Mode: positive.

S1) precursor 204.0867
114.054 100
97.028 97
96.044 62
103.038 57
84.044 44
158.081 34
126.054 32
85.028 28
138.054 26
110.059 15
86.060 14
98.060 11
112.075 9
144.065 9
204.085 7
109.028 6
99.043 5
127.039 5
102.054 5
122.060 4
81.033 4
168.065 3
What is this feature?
Level 3: related to the [M+H-H2O]+ ion of Glucosamine, NC1C(O)OC(CO)C(O)C1O, with +C2H2O (+42.0106 Da). That gives C8H14NO5+. The formula is firmer than the structure. Retention time: 1.7 min.
Peak formulas, by exact mass: m/z 81.033 C5H5O+ | m/z 84.044 C4H6NO+ | m/z 85.028 C4H5O2+ | m/z 86.060 C4H8NO+ | m/z 96.044 C5H6NO+ | m/z 97.028 C5H5O2+ | m/z 98.060 C5H8NO+ | m/z 99.043 C5H7O2+ | m/z 102.054 C4H8NO2+ | m/z 103.038 C4H7O3+ | m/z 109.028 C6H5O2+ (C2H9NO3 lost) | m/z 110.059 C6H8NO+ (C2H6O4 lost) | m/z 112.075 C6H10NO+ (C2H4O4 lost) | m/z 114.054 C5H8NO2+ (C3H6O3 lost) | m/z 122.060 C7H8NO+ (CH6O4 lost) | m/z 126.054 C6H8NO2+ (C2H6O3 lost) | m/z 127.039 C6H7O3+ (C2H7NO2 lost) | m/z 138.054 C7H8NO2+ (CH6O3 lost) | m/z 144.065 C6H10NO3+ (C2H4O2 lost) | m/z 158.081 C7H12NO3+ (CH2O2 lost) | m/z 168.065 C8H10NO3+ (2 H2O lost) | m/z 204.085 C8H14NO5+ precursor

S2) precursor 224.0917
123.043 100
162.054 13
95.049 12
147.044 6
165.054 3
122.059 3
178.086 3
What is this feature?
C11H14NO4+; most likely C11H13NO4 as [M+H]+. No structure assigned. Confidence 0.96. Retention time: 1.9 min.
Peak formulas, by exact mass: m/z 95.049 C6H7O+ | m/z 123.043 C7H7O2+ | m/z 147.044 C9H7O2+ (C2H7NO2 lost) | m/z 162.054 C9H8NO2+ (C2H6O2 lost)

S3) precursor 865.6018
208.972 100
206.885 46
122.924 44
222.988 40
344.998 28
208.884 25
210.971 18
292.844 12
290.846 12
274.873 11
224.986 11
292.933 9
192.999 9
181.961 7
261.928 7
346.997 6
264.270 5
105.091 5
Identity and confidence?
No annotation. Retention time: 1.7 min.

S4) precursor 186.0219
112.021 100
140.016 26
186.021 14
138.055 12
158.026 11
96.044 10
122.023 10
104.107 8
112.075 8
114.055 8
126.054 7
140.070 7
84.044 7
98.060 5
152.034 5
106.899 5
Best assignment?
Ion formula C7H8NO3S+; adduct and structure open. Class: Carboxylic acids and derivatives. Confidence 1.00. Retention time: 2.0 min.
Ranked candidates: O=C(O)CCC(=O)NC(CS)C(=O)O as [M+H-2H2O]+ (in silico) 16% | 2-(2,5-dioxopyrrolidin-1-yl)-3-sulfanylpropanoic acid, O=C(O)C(CS)N1C(=O)CCC1=O as [M+H-H2O]+ 4% | something else 80%
Peak formulas, by exact mass: m/z 84.044 C4H6NO+ | m/z 96.044 C5H6NO+ (C2H2O2S lost) | m/z 98.060 C5H8NO+ (C2O2S lost) | m/z 112.021 C5H6NS+ (C2H2O3 lost) | m/z 114.055 C5H8NO2+ (C2OS lost) | m/z 122.023 C6H4NO2+ (CH4OS lost) | m/z 126.054 C6H8NO2+ (COS lost) | m/z 138.055 C7H8NO2+ (OS lost) | m/z 140.016 C6H6NOS+ (CH2O2 lost) | m/z 152.034 C7H6NO3+ (H2S lost) | m/z 158.026 C6H8NO2S+ (CO lost) | m/z 186.021 C7H8NO3S+ precursor

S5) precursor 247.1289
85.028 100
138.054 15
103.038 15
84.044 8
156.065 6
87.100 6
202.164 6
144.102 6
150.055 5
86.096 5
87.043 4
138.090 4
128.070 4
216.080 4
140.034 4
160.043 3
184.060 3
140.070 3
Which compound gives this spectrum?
Ion formula C10H19N2O5+; adduct and structure open. Confidence 0.94. Retention time: 1.9 min.
Peak formulas, by exact mass: m/z 84.044 C4H6NO+ | m/z 85.028 C4H5O2+ | m/z 86.096 C5H12N+ | m/z 87.043 C4H7O2+ | m/z 103.038 C4H7O3+ | m/z 138.054 C7H8NO2+ | m/z 138.090 C8H12NO+ | m/z 144.102 C7H14NO2+ | m/z 150.055 C8H8NO2+ (C2H11NO3 lost) | m/z 156.065 C7H10NO3+ (C3H9NO2 lost)

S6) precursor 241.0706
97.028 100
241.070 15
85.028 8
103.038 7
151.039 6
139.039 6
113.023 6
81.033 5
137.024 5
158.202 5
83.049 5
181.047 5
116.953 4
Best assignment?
Ion formula C11H13O6+; adduct and structure open. Confidence 0.99. Retention time: 1.7 min.
Peak formulas, by exact mass: m/z 81.033 C5H5O+ | m/z 83.049 C5H7O+ | m/z 85.028 C4H5O2+ | m/z 97.028 C5H5O2+ | m/z 103.038 C4H7O3+ | m/z 113.023 C5H5O3+ | m/z 137.024 C7H5O3+ | m/z 139.039 C7H7O3+ | m/z 151.039 C8H7O3+ (C3H6O3 lost) | m/z 241.070 C11H13O6+ precursor

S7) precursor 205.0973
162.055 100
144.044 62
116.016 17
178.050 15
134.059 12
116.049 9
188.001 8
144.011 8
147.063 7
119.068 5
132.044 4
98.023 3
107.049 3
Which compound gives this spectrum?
Ion formula C11H13N2O2+; adduct and structure open. Confidence 0.99. Retention time: 2.0 min.
Peak formulas, by exact mass: m/z 116.049 C8H6N+ (C3H7NO2 lost) | m/z 132.044 C8H6NO+ (C3H7NO lost) | m/z 134.059 C8H8NO+ (C3H5NO lost) | m/z 144.044 C9H6NO+ (C2H7NO lost) | m/z 162.055 C9H8NO2+ (C2H5N lost)

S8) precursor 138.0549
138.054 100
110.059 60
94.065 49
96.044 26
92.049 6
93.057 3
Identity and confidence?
Ion formula C7H8NO2+; adduct and structure open. Class: Pyridines and derivatives. Confidence 1.00. Retention time: 1.7 min.
Peak formulas, by exact mass: m/z 92.049 C6H6N+ (CH2O2 lost) | m/z 94.065 C6H8N+ (CO2 lost) | m/z 96.044 C5H6NO+ (C2H2O lost) | m/z 110.059 C6H8NO+ (CO lost) | m/z 138.054 C7H8NO2+ precursor

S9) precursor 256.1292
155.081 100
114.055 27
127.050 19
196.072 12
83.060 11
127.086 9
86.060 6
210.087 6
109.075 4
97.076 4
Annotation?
Ion formula C11H18N3O4+; adduct and structure open. Class: Carboxylic acids and derivatives. Confidence 0.96. Retention time: 1.9 min.
Peak formulas, by exact mass: m/z 83.060 C4H7N2+ | m/z 86.060 C4H8NO+ | m/z 109.075 C6H9N2+ | m/z 114.055 C5H8NO2+ | m/z 127.050 C5H7N2O2+ | m/z 127.086 C6H11N2O+ | m/z 155.081 C7H11N2O2+ | m/z 196.072 C8H10N3O3+ (C3H8O lost)

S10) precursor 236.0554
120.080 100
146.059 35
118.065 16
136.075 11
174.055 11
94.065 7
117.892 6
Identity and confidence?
Ion formula C11H10NO5+; adduct and structure open. Confidence 0.99. Retention time: 2.1 min.
Peak formulas, by exact mass: m/z 118.065 C8H8N+ | m/z 120.080 C8H10N+ | m/z 136.075 C8H10NO+ (C3O4 lost) | m/z 146.059 C9H8NO+ (C2H2O4 lost) | m/z 174.055 C10H8NO2+ (CH2O3 lost)

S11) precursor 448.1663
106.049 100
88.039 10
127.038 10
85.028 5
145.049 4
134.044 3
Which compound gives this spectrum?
The ion is best explained as C15H30NO14+. Retention time: 1.7 min.
Peak formulas, by exact mass: m/z 85.028 C4H5O2+ | m/z 127.038 C6H7O3+

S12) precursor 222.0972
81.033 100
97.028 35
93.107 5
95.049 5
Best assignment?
Ion formula C8H16NO6+; adduct and structure open. Confidence 0.99. Retention time: 1.8 min.
Ranked candidates: CC(=O)OC1C2OCC(O2)C(O)C1O as [M+NH4]+ 17% | CC(=O)OC1C(O)C2COC(O2)C1O as [M+NH4]+ 15% | N-Acetyl-glucopyranosylamine, CC(=O)NC1OC(CO)C(O)C(O)C1O as [M+H]+ 5% | 4,6,10,12-tetraoxatricyclo[7.3.0.03,7]dodecane-2,8-diol, OC1C2OCOC2C(O)C2OCOC12 as [M+NH4]+ 4% | something else 59%
Peak formulas, by exact mass: m/z 81.033 C5H5O+ | m/z 95.049 C6H7O+ | m/z 97.028 C5H5O2+

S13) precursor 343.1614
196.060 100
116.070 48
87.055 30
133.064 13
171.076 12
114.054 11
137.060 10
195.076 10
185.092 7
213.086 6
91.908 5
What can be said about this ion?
C14H23N4O6+; most likely C14H22N4O6 as [M+H]+. No structure assigned. Confidence 0.99. Retention time: 1.9 min.
Ranked candidates for C14H22N4O6 [M+H]+: CC(=O)NC(C)C(=O)NC(CC(N)=O)C(=O)N1CCCC1C(=O)O (in silico) 20% | something else 80%
Peak formulas, by exact mass: m/z 87.055 C3H7N2O+ | m/z 114.054 C5H8NO2+ | m/z 116.070 C5H10NO2+ | m/z 133.064 C9H9O+ | m/z 137.060 C8H9O2+ | m/z 171.076 C7H11N2O3+ | m/z 185.092 C8H13N2O3+ | m/z 195.076 C9H11N2O3+ | m/z 196.060 C9H10NO4+ | m/z 213.086 C9H13N2O4+

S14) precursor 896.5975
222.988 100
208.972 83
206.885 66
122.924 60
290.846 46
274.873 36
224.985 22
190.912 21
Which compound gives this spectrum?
Unknown. Retention time: 1.7 min.

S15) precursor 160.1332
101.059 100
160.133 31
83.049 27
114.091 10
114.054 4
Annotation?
Ion formula C8H18NO2+; adduct and structure open. Confidence 1.00. Retention time: 1.8 min.
Ranked candidates for C8H18NO2 [M]+: (2-hydroxy-4-oxopentyl)-trimethylazanium, CC(=O)CC(O)C[N+](C)(C)C 46% | something else 54%
Peak formulas, by exact mass: m/z 83.049 C5H7O+ (C3H11NO lost) | m/z 101.059 C5H9O2+ (C3H9N lost) | m/z 114.091 C6H12NO+ (C2H6O lost) | m/z 160.133 C8H18NO2+ precursor

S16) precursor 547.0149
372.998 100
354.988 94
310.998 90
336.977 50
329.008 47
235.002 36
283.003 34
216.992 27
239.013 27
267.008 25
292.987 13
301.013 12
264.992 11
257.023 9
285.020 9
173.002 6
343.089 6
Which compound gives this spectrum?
Unassigned. Retention time: 2.1 min.

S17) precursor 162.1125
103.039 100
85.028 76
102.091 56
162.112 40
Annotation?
Ion formula C7H16NO3+; adduct and structure open. Confidence 1.00. Retention time: 1.7 min.
Peak formulas, by exact mass: m/z 85.028 C4H5O2+ (C3H11NO lost) | m/z 102.091 C5H12NO+ (C2H4O2 lost) | m/z 103.039 C4H7O3+ (C3H9N lost) | m/z 162.112 C7H16NO3+ precursor

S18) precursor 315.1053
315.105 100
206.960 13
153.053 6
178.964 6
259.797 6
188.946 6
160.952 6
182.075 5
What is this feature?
Unknown. Retention time: 2.1 min.

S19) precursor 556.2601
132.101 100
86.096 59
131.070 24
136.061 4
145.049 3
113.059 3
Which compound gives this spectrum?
Ion formula probably C23H42NO14+. Confidence 0.81. Retention time: 1.9 min.
Peak formulas, by exact mass: m/z 86.096 C5H12N+ | m/z 131.070 C6H11O3+ | m/z 132.101 C6H14NO2+

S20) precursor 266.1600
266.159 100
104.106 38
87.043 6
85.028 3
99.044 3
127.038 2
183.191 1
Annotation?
Ion formula C11H24NO6+; adduct and structure open. Class: Organooxygen compounds. Confidence 1.00. Retention time: 1.6 min.
Peak formulas, by exact mass: m/z 85.028 C4H5O2+ | m/z 87.043 C4H7O2+ | m/z 99.044 C5H7O2+ | m/z 104.106 C5H14NO+ | m/z 127.038 C6H7O3+ | m/z 266.159 C11H24NO6+ precursor

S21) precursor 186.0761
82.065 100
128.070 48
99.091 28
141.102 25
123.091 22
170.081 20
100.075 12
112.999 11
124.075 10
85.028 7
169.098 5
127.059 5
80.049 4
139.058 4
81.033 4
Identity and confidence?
Ion formula C8H12NO4+; adduct and structure open. Confidence 0.98. Retention time: 1.7 min.
Peak formulas, by exact mass: m/z 82.065 C5H8N+ | m/z 85.028 C4H5O2+ | m/z 100.075 C5H10NO+ (C3H2O3 lost) | m/z 124.075 C7H10NO+ (CH2O3 lost) | m/z 128.070 C6H10NO2+ (C2H2O2 lost)

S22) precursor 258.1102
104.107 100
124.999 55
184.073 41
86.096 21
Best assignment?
Glycero-3-phosphocholine, C8H20NO6P, [M+H]+, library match (level 2). SMILES C[N+](C)(C)CCOP(=O)([O-])OCC(O)CO. Class: Glycerophospholipids. Retention time: 1.7 min.
Peak formulas, by exact mass: m/z 86.096 C5H12N+ | m/z 104.107 C5H14NO+ | m/z 124.999 C2H6O4P+ | m/z 184.073 C5H15NO4P+ (C3H6O2 lost)

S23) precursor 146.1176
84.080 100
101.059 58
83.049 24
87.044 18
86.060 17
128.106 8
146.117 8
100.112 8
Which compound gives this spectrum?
Ion formula C7H16NO2+; adduct and structure open. Class: Fatty Acyls. Confidence 1.00. Retention time: 1.8 min.
Peak formulas, by exact mass: m/z 83.049 C5H7O+ (C2H9NO lost) | m/z 84.080 C5H10N+ (C2H6O2 lost) | m/z 86.060 C4H8NO+ (C3H8O lost) | m/z 87.044 C4H7O2+ (C3H9N lost) | m/z 100.112 C6H14N+ (CH2O2 lost) | m/z 101.059 C5H9O2+ (C2H7N lost) | m/z 128.106 C7H14NO+ (H2O lost) | m/z 146.117 C7H16NO2+ precursor

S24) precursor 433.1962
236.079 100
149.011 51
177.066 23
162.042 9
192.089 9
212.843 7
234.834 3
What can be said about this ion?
Unassigned. Retention time: 1.6 min.

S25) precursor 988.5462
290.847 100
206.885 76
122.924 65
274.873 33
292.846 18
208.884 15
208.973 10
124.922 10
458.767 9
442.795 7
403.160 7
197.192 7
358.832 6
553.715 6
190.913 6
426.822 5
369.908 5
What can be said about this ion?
Not annotated. Retention time: 1.6 min.

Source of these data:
Species: Sorghum bicolor
Mass spectrometer: Orbitrap Fusion
Sample: material: root; method: HSS T3 reversed-phase LC, positive ESI, Orbitrap Fusion; strain: accession PI56
Project: Sorghum Root Metabolomics
